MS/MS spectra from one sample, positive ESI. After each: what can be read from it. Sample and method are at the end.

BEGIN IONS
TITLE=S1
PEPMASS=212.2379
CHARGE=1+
212.2379 100 C14H30N+ precursor
69.0707 54 C5H9+ (C9H21N lost)
83.0863 39 C6H11+ (C8H19N lost)
97.1019 26 C7H13+ (C7H17N lost)
55.0552 25 C4H7+ (C10H23N lost)
57.0708 13 C4H9+ (C10H21N lost)
71.0864 7 C5H11+ (C9H19N lost)
111.1173 5 C8H15+ (C6H15N lost)
119.0609 2
85.1019 2
94.0660 1
END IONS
Composition C14H30N+; not identified further. (p = 1.00). RT = 14.7 min

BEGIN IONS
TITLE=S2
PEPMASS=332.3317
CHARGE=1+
332.3319 100 C23H42N+ precursor
91.0549 38 C7H7+
240.2690 26 C16H34N+ (C7H8 lost)
58.0660 14 C3H8N+
205.8405 1
179.1736 1
309.0164 1
148.0609 1
206.9646 1
302.8222 1
136.1126 1
END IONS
Benzyl-dimethyl-tetradecylammonium, CCCCCCCCCCCCCC[N+](C)(C)Cc1ccccc1 or a close isomer (C23H42N, [M]+). (p = 0.96). RT = 14.9 min.
Candidates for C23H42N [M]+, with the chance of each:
Benzyl-dimethyl-tetradecylammonium, CCCCCCCCCCCCCC[N+](C)(C)Cc1ccccc1 96%
something else 4%

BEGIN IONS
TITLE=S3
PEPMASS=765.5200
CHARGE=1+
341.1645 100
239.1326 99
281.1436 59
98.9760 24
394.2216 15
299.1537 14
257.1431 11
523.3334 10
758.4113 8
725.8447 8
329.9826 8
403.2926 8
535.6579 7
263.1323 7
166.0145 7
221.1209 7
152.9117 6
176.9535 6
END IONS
Unknown. RT = 15.0 min

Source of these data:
Source: Pseudomonas vranovensis
Mass spectrometer: Q Exactive
Preparation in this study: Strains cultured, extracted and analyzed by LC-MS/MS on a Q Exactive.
Sample metadata: strain: T-26
Title: Tiny Earth JGI strains Batch 1
